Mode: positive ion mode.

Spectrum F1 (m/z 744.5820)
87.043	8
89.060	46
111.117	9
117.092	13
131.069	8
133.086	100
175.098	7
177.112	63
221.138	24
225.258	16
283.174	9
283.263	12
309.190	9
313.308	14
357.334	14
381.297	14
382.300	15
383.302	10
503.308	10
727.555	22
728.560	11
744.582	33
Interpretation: Likely formula C38H78O12 ([M+NH4]+, ion C38H82NO12+). Estimated probability 0.95. Retention 465 s.
Peak assignments: 87.043: C4H7O2+ | 89.060: C4H9O2+ | 111.117: C8H15+ | 117.092: C6H13O2+ | 225.258: C16H33+ | 283.174: C12H27O7+ | 283.263: C18H35O2+ | 309.190: C14H29O7+ | 503.308: C22H47O12+ | 727.555: C38H79O12+ (NH3 lost) | 744.582: C38H82NO12+ precursor
Ranked candidates for C38H78O12 [M+NH4]+: CCCCCCCCCCCCCCCCOCCOCCOCCOCCOCCOCCOCCOCCOCCOCCOCCO: 43% | something else: 57%

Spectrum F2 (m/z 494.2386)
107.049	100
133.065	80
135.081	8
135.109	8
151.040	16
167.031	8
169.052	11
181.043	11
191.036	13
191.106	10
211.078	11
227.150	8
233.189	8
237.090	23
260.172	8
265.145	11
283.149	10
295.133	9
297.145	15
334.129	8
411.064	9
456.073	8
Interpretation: Likely formula C25H32O9 ([M+NH4]+, ion C25H36NO9+). Estimated probability 0.92. Retention 194 s.
Peak assignments: 107.049: C7H7O+ | 133.065: C9H9O+ | 135.081: C9H11O+ | 169.052: C11H7NO+• | 191.106: C12H15O2+ | 233.189: C16H25O+ | 237.090: C16H13O2+ | 265.145: C18H19NO+• | 283.149: C22H19+ | 334.129: C17H20NO6+ (C8H16O3 lost)
Ranked candidates for C25H32O9 [M+NH4]+: O=C(CCc1ccc(O)cc1)CC(CCc1ccc(O)cc1)OC1OC(CO)C(O)C(O)C1O: 18% | O=C(CCc1ccc(O)cc1)CC(CCc1ccc(O)cc1)OCC1OC(O)C(O)C(O)C1O: 5% | something else: 77%

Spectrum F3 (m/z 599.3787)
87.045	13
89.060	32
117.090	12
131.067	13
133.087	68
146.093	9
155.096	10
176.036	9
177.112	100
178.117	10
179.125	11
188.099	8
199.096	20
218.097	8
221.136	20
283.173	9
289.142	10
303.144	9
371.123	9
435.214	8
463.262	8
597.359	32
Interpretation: Composition C32H55O10+; not identified further. Estimated probability 0.92. Retention 215 s.
Peak assignments: 87.045: C4H7O2+ | 89.060: C4H9O2+ | 117.090: C6H13O2+ | 199.096: C10H15O4+ | 289.142: C17H21O4+ | 303.144: C14H23O7+
Ranked candidates for C32H54O10 [M+H]+: CCCCCCCCCCc1ccc(OCC2COCCOCCOCCOCCOCCOCCO2)c(C(=O)O)c1: 14% | something else: 86%

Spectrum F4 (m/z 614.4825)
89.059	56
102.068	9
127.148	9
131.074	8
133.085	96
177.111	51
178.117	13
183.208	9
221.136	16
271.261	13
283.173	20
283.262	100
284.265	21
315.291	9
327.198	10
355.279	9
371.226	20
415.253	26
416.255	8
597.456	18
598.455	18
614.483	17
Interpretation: Likely formula C31H64O10 ([M+NH4]+, ion C31H68NO10+). Likely class: Organooxygen compounds. Estimated probability 0.95. Retention 405 s.
Peak assignments: 89.059: C4H9O2+ | 127.148: C9H19+ | 283.262: C18H35O2+ | 315.291: C19H39O3+ | 371.226: C16H35O9+ | 415.253: C18H39O10+ (C13H29N lost) | 597.456: C31H65O10+ (NH3 lost) | 598.455: C30H64NO10+ (CH4 lost) | 614.483: C31H68NO10+ precursor
Ranked candidates for C31H64O10 [M+NH4]+: CCCCCCCCCCCCCOCCOCCOCCOCCOCCOCCOCCOCCOCCO: 41% | CC(C)CCCCCCCCCCOCCOCCOCCOCCOCCOCCOCCOCCOCCO: 7% | something else: 52%

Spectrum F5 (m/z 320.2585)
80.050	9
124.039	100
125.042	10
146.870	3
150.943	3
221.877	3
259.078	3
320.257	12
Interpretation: Composition C20H34NO2+; not identified further. Estimated probability 0.96. Retention 607 s.
Peak assignments: 80.050: C5H6N+ | 124.039: C6H6NO2+ (C14H28 lost) | 320.257: C20H34NO2+ precursor

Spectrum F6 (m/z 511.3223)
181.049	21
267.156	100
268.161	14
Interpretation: Composition C26H48NaO8+; not identified further. Estimated probability 0.98. Retention 177 s.
Peak assignments: 181.049: C9H9O4+ | 267.156: C13H24NaO4+

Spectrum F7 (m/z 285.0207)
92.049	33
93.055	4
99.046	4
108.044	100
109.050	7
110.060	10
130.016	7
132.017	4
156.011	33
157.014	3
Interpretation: Composition C10H10ClN4O2S+; not identified further. Estimated probability 1.00. Retention 159 s.
Peak assignments: 92.049: C6H6N+ (C4H4ClN3O2S lost) | 108.044: C6H6NO+ (C4H4ClN3OS lost) | 110.060: C6H8NO+ (C4H2ClN3OS lost) | 130.016: C4H5ClN3+ (C6H5NO2S lost) | 156.011: C6H6NO2S+ (C4H4ClN3 lost)

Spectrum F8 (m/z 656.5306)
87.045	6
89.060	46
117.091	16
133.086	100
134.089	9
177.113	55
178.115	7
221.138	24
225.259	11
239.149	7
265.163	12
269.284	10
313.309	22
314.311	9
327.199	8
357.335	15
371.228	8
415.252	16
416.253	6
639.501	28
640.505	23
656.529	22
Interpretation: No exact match. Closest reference: Polidocanol, CCCCCCCCCCCCOCCOCCOCCOCCOCCOCCOCCOCCOCCO ([M+NH4]+ 600.4681), shifted by +56.0626 (+C4H8). So [M+NH4]+ of C34H70O10. The scaffold is a hypothesis. Retention 468 s.
Peak assignments: 87.045: C4H7O2+ | 117.091: C6H13O2+ | 225.259: C16H33+ | 239.149: C10H23O6+ | 265.163: C12H25O6+ | 269.284: C18H37O+ | 313.309: C20H41O2+ | 357.335: C22H45O3+ | 371.228: C16H35O9+ | 415.252: C18H39O10+ | 639.501: C34H71O10+ (NH3 lost) | 656.529: C34H74NO10+ precursor

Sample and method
Organism or sample type: Homo sapiens
Acquired on: maXis
Side: Right
Extract: methanol 100%
Time: clinic visit
Method: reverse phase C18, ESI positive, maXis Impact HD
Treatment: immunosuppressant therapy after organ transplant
Clinical group: transplant recipients, chronic illness
Material: face skin swab
Project: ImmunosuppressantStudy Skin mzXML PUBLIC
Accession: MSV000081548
